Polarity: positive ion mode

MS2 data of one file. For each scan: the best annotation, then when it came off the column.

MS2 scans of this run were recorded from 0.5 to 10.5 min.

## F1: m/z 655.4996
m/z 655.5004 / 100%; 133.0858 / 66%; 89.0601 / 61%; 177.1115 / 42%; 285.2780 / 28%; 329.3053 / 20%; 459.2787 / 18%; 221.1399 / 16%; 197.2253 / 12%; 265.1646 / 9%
C34H71O11+; most likely C34H70O11 as [M+H]+. No structure assigned. Likely class: Organooxygen compounds. tR 421 s.
Peaks: 89.0601 C4H9O2+; 133.0858 C6H13O3+; 177.1115 C8H17O4+; 197.2253 C14H29+; 265.1646 C12H25O6+; 285.2780 C18H37O2+; 329.3053 C20H41O3+; 459.2787 C20H43O11+; 655.5004 C34H71O11+ precursor
Ranked candidates for C34H70O11 [M+H]+: CCCCCCCCCCCCCCOCCOCCOCCOCCOCCOCCOCCOCCOCCOCCO 0.47; something else 0.53

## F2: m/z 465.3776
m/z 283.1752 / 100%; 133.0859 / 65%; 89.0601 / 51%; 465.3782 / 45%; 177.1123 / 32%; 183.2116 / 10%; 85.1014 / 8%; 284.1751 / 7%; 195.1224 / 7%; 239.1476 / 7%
C25H53O7+; most likely C25H52O7 as [M+H]+. No structure assigned. tR 400 s.
Peaks: 85.1014 C6H13+; 195.1224 C8H19O5+; 239.1476 C10H23O6+; 283.1752 C12H27O7+; 465.3782 C25H53O7+ precursor
Ranked candidates for C25H52O7 [M+H]+: CCCCCCCCCCCCCOCCOCCOCCOCCOCCOCCO 0.34; CC(C)CCCCCCCCCCOCCOCCOCCOCCOCCOCCO 0.13; something else 0.53

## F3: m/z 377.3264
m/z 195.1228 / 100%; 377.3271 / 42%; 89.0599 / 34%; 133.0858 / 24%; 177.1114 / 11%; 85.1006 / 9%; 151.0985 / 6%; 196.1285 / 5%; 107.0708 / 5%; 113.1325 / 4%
Ion formula C21H45O5+; adduct and structure open. Likely class: Organooxygen compounds. tR 395 s.
Peaks: 85.1006 C6H13+; 107.0708 C4H11O3+; 195.1228 C8H19O5+; 377.3271 C21H45O5+ precursor

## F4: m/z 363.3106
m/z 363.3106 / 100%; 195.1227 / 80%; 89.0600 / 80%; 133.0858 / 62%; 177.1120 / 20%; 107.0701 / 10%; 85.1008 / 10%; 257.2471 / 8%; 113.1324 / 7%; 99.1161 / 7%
C20H42O5, [M+H]+: 3,6,9,12-Tetraoxatetracosan-1-ol or an isomer (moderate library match). CCCCCCCCCCCCOCCOCCOCCOCCO Chain, branch and double-bond positions are not determined. tR 389 s.
Peaks: 195.1227 C8H19O5+; 257.2471 C16H33O2+; 363.3106 C20H43O5+ precursor

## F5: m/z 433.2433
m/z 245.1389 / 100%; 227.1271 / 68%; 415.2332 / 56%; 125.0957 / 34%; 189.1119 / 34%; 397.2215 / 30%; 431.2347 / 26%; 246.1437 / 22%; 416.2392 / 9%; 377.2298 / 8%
Best ion formula, uncertain: C21H37O9+. tR 249 s.
Peaks: 125.0957 C8H13O+; 189.1119 C9H17O4+; 227.1271 C12H19O4+; 245.1389 C12H21O5+; 397.2215 C21H33O7+ (loss of 2 H2O); 415.2332 C21H35O8+ (loss of H2O)

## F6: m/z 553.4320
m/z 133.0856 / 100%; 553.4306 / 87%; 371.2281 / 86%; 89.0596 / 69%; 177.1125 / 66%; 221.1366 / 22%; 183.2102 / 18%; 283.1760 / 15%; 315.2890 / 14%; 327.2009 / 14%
C29H61O9+; most likely C29H60O9 as [M+H]+. No structure assigned. Likely class: Organooxygen compounds. tR 399 s.
Peaks: 89.0596 C4H9O2+; 133.0856 C6H13O3+; 177.1125 C8H17O4+; 183.2102 C13H27+; 315.2890 C19H39O3+; 327.2009 C14H31O8+; 371.2281 C16H35O9+; 553.4306 C29H61O9+ precursor
Ranked candidates for C29H60O9 [M+H]+: CCCCCCCCCCCCCOCCOCCOCCOCCOCCOCCOCCOCCO 0.36; CC(C)CCCCCCCCCCOCCOCCOCCOCCOCCOCCOCCOCCO 0.05; something else 0.59

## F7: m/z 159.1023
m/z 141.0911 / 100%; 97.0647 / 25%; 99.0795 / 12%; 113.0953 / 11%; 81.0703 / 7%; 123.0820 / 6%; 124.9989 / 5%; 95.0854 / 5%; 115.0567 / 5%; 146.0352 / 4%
C8H15O3+; most likely C8H14O3 as [M+H]+. No structure assigned. tR 60 s.
Peaks: 81.0703 C6H9+ (loss of C2H6O3); 95.0854 C7H11+ (loss of CH2O2 + H2O); 97.0647 C6H9O+ (loss of C2H6O2); 99.0795 C6H11O+ (loss of C2H4O2); 113.0953 C7H13O+ (loss of CH2O2); 141.0911 C8H13O2+ (loss of H2O)
Ranked candidates for C8H14O3 [M+H]+: 7-keto-n-caprylic acid, CC(=O)CCCCCC(=O)O 0.10; something else 0.90

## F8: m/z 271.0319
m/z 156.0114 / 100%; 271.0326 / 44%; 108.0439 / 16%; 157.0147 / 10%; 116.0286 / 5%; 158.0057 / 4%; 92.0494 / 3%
[M+H]+, C9H10N4O2S2, Cc1nnc(NS(=O)(=O)c2ccc(N)cc2)s1, sulfamethizole [level 2]. Belongs to Benzenoids > Benzene and substituted derivatives. tR 125 s.
Peaks: 92.0494 C6H6N+ (*c1ccc(N)cc1); 108.0439 C6H6NO+; 156.0114 C6H6NO2S+ (*S(=O)(=O)c1ccc(N)cc1); 271.0326 C9H11N4O2S2+ precursor

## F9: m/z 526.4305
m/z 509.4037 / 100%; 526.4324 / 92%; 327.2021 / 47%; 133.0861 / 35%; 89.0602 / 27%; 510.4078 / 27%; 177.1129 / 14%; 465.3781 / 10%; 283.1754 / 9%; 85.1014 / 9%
C27H60NO8+; most likely C27H56O8 as [M+NH4]+. No structure assigned. Likely class: Organooxygen compounds. tR 400 s.
Peaks: 85.1014 C6H13+; 283.1754 C12H27O7+; 327.2021 C14H31O8+; 465.3781 C25H53O7+ (loss of C2H7NO); 509.4037 C27H57O8+ (loss of NH3); 526.4324 C27H60NO8+ precursor
Ranked candidates for C27H56O8 [M+NH4]+: CCCCCCCCCCCCCOCCOCCOCCOCCOCCOCCOCCO 0.23; CC(C)CCCCCCCCCCOCCOCCOCCOCCOCCOCCOCCO 0.16; something else 0.61

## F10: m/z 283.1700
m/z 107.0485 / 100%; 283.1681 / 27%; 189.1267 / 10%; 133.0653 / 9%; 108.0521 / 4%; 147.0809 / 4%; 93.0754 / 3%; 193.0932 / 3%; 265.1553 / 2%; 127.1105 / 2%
Ion formula C19H23O2+; adduct and structure open. tR 208 s.
Peaks: 107.0485 C7H7O+; 133.0653 C9H9O+; 189.1267 C13H17O+ (loss of C6H6O); 283.1681 C19H23O2+ precursor
Ranked candidates for C19H24O3 [M+H-H2O]+: Centrolobol, Oc1ccc(CCCCC(O)CCc2ccc(O)cc2)cc1 0.10; something else 0.90

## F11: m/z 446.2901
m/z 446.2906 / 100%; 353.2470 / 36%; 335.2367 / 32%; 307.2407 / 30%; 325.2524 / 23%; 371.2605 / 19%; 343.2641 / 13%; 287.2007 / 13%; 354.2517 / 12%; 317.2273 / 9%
Best ion formula, uncertain: C26H40NO5+. tR 259 s.
Peaks: 287.2007 C19H27O2+; 307.2407 C23H31+; 317.2273 C24H29+; 325.2524 C23H33O+; 335.2367 C24H31O+; 343.2641 C23H35O2+; 353.2470 C24H33O2+ (loss of C2H7NO3); 446.2906 C26H40NO5+ precursor

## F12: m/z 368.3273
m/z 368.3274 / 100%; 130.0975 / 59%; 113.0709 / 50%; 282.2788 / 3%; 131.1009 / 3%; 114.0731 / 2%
C21H42N3O2+; most likely C21H41N3O2 as [M+H]+. No structure assigned. tR 389 s.
Peaks: 113.0709 C5H9N2O+; 130.0975 C5H12N3O+; 282.2788 C18H36NO+ (loss of C3H6N2O); 368.3274 C21H42N3O2+ precursor
Ranked candidates for C21H41N3O2 [M+H]+: CCCCCCCCCCCCCCCC(=O)NCCN1CCNC1=O (in silico) 0.24; something else 0.76

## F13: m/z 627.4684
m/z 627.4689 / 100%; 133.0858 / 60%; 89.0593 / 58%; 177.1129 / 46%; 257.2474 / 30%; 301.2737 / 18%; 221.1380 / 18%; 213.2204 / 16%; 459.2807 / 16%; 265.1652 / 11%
C32H67O11+; most likely C32H66O11 as [M+H]+. No structure assigned. tR 383 s.
Peaks: 89.0593 C4H9O2+; 133.0858 C6H13O3+; 213.2204 C14H29O+; 221.1380 C10H21O5+; 257.2474 C16H33O2+; 265.1652 C12H25O6+; 301.2737 C18H37O3+; 459.2807 C20H43O11+; 627.4689 C32H67O11+ precursor
Ranked candidates for C32H66O11 [M+H]+: CCCCCCCCCCCCOCCOCCOCCOCCOCCOCCOCCOCCOCCOCCO 0.46; something else 0.54

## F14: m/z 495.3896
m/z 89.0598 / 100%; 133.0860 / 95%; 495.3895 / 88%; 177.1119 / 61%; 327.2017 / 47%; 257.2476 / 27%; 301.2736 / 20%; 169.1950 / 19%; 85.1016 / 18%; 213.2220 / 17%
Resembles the [M+H]+ spectrum of Laureth-5 (CCCCCCCCCCCCOCCOCCOCCOCCOCCO, m/z 407.3367); the precursor differs by +C4H8O2. So [M+H]+ of C26H54O8. The formula is firmer than the structure. tR 386 s.
Peaks: 85.1016 C6H13+; 89.0598 C4H9O2+; 133.0860 C6H13O3+; 169.1950 C12H25+; 177.1119 C8H17O4+; 257.2476 C16H33O2+; 327.2017 C14H31O8+; 495.3895 C26H55O8+ precursor

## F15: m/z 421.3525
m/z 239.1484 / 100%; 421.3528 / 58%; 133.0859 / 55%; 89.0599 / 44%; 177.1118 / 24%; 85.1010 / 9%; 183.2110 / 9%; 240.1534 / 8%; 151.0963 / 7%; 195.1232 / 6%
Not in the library, but it fragments like Laureth-5 (CCCCCCCCCCCCOCCOCCOCCOCCOCCO) offset by +14.0157 = +CH2. Likely C23H48O6, observed as [M+H]+. Most simply one more CH2 (methylated form or homolog), position undetermined. The scaffold is a hypothesis. tR 396 s.
Peaks: 85.1010 C6H13+; 151.0963 C6H15O4+; 183.2110 C13H27+; 195.1232 C8H19O5+; 239.1484 C10H23O6+; 421.3528 C23H49O6+ precursor

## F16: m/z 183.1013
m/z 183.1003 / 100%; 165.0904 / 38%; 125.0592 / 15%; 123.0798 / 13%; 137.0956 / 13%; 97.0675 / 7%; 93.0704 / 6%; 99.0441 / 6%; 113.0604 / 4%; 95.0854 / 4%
Ion formula C10H15O3+; adduct and structure open. tR 80 s.
Peaks: 93.0704 C7H9+ (loss of C3H6O3); 95.0854 C7H11+ (loss of C3H4O3); 99.0441 C5H7O2+ (loss of C5H8O); 113.0604 C6H9O2+ (loss of C4H6O); 123.0798 C8H11O+ (loss of C2H4O2); 125.0592 C7H9O2+ (loss of C3H6O); 137.0956 C9H13O+ (loss of CH2O2); 165.0904 C10H13O2+ (loss of H2O); 183.1003 C10H15O3+ precursor

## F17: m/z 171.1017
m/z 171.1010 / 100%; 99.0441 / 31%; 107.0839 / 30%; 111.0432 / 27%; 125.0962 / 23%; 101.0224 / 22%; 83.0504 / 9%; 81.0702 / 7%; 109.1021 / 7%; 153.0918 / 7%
C9H15O3+; most likely C9H14O3 as [M+H]+. No structure assigned. tR 231 s.
Peaks: 81.0702 C6H9+ (loss of C3H6O3); 99.0441 C5H7O2+ (loss of C4H8O); 101.0224 C4H5O3+ (loss of C5H10); 111.0432 C6H7O2+ (loss of C3H8O); 125.0962 C8H13O+ (loss of CH2O2); 171.1010 C9H15O3+ precursor

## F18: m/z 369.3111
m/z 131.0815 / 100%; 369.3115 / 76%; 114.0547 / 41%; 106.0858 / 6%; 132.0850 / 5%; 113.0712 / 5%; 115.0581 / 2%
Best ion formula, uncertain: C21H41N2O3+. tR 399 s.
Peaks: 106.0858 C4H12NO2+; 113.0712 C5H9N2O+; 114.0547 C5H8NO2+; 131.0815 C5H11N2O2+; 369.3115 C21H41N2O3+ precursor

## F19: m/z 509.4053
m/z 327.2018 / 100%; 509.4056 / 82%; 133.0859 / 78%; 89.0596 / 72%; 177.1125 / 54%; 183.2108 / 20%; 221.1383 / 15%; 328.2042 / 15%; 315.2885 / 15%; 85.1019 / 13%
C27H57O8+; most likely C27H56O8 as [M+H]+. No structure assigned. tR 394 s.
Peaks: 85.1019 C6H13+; 183.2108 C13H27+; 315.2885 C19H39O3+; 327.2018 C14H31O8+; 509.4056 C27H57O8+ precursor
Ranked candidates for C27H56O8 [M+H]+: CCCCCCCCCCCCCOCCOCCOCCOCCOCCOCCOCCO 0.27; CC(C)CCCCCCCCCCOCCOCCOCCOCCOCCOCCOCCO 0.11; something else 0.62

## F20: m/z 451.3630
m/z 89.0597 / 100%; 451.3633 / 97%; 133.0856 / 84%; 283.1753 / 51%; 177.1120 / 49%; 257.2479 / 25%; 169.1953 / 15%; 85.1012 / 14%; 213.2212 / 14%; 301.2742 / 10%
C24H51O7+; most likely C24H50O7 as [M+H]+. No structure assigned. Likely class: Organooxygen compounds. tR 387 s.
Peaks: 85.1012 C6H13+; 169.1953 C12H25+; 213.2212 C14H29O+; 257.2479 C16H33O2+; 283.1753 C12H27O7+; 301.2742 C18H37O3+; 451.3633 C24H51O7+ precursor
Ranked candidates for C24H50O7 [M+H]+: Hexaethylene glycol monododecyl ether, CCCCCCCCCCCCOCCOCCOCCOCCOCCOCCO 0.46; something else 0.54

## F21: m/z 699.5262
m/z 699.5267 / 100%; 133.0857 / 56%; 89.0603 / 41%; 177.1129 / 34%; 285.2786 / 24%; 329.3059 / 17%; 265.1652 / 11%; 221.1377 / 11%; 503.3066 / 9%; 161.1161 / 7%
C36H75O12+; most likely C36H74O12 as [M+H]+. No structure assigned. tR 421 s.
Peaks: 89.0603 C4H9O2+; 133.0857 C6H13O3+; 161.1161 C8H17O3+; 221.1377 C10H21O5+; 265.1652 C12H25O6+; 285.2786 C18H37O2+; 329.3059 C20H41O3+; 503.3066 C22H47O12+; 699.5267 C36H75O12+ precursor
Ranked candidates for C36H74O12 [M+H]+: CCCCCCCCCCCCCCOCCOCCOCCOCCOCCOCCOCCOCCOCCOCCOCCO 0.47; something else 0.53

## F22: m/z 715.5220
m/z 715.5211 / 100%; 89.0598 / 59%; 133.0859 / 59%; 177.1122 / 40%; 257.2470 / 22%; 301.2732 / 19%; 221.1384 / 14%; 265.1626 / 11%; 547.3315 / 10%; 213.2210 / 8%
C36H75O13+; most likely C36H74O13 as [M+H]+. No structure assigned. Likely class: Organooxygen compounds. tR 381 s.
Peaks: 89.0598 C4H9O2+; 133.0859 C6H13O3+; 177.1122 C8H17O4+; 213.2210 C14H29O+; 221.1384 C10H21O5+; 257.2470 C16H33O2+; 301.2732 C18H37O3+; 547.3315 C24H51O13+; 715.5211 C36H75O13+ precursor
Ranked candidates for C36H74O13 [M+H]+: CCCCCCCCCCCCOCCOCCOCCOCCOCCOCCOCCOCCOCCOCCOCCOCCO 0.30; something else 0.70

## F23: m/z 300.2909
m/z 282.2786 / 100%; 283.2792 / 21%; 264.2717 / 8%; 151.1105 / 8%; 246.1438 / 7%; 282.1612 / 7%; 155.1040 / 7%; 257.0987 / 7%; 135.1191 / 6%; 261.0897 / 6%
Ion formula C18H38NO2+; adduct and structure open. tR 328 s.
Peaks: 151.1105 C10H15O+; 282.2786 C18H36NO+ (loss of H2O)

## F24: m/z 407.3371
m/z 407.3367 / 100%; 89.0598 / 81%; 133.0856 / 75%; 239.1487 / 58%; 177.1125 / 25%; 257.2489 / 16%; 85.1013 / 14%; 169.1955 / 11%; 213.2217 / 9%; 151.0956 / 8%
[M+H]+ of Laureth-5 (C22H46O6); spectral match. CCCCCCCCCCCCOCCOCCOCCOCCOCCO Branching and double-bond position are not determined by this spectrum. tR 389 s.
Peaks: 85.1013 C6H13+; 151.0956 C6H15O4+; 169.1955 C12H25+; 239.1487 C10H23O6+; 407.3367 C22H47O6+ precursor

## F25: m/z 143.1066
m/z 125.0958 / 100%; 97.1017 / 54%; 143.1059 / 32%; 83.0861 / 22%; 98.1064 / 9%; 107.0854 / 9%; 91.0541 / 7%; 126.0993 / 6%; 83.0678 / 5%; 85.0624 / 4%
C8H15O2+; most likely C8H14O2 as [M+H]+. No structure assigned. tR 150 s.
Peaks: 83.0861 C6H11+ (loss of C2H4O2); 91.0541 C7H7+ (loss of CH8O2); 97.1017 C7H13+ (loss of CH2O2); 107.0854 C8H11+ (loss of 2 H2O); 125.0958 C8H13O+ (loss of H2O); 143.1059 C8H15O2+ precursor
Ranked candidates for C8H14O2 [M+H]+: CCCC1CCCC(=O)O1 0.21; gamma-Octanolactone, CCCCC1CCC(=O)O1 0.12; something else 0.67

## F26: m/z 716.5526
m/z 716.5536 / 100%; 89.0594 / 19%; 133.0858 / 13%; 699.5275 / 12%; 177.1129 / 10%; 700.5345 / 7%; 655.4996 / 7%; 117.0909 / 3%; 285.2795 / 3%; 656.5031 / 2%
C36H78NO12+; most likely C36H74O12 as [M+NH4]+. No structure assigned. Likely class: Organooxygen compounds. tR 421 s.
Peaks: 89.0594 C4H9O2+; 117.0909 C6H13O2+; 133.0858 C6H13O3+; 285.2795 C18H37O2+; 655.4996 C34H71O11+ (loss of C2H7NO); 716.5536 C36H78NO12+ precursor
Ranked candidates for C36H74O12 [M+NH4]+: CCCCCCCCCCCCCCOCCOCCOCCOCCOCCOCCOCCOCCOCCOCCOCCO 0.45; something else 0.55

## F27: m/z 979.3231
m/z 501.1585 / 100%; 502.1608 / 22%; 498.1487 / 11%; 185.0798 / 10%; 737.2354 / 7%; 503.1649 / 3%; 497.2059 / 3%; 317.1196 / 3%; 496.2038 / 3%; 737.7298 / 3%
Ion formula C40H60NaO26+; adduct and structure open. tR 120 s.
Peaks: 185.0798 C9H13O4+; 498.1487 C24H27NaO10+•; 737.2354 C27H45O23+
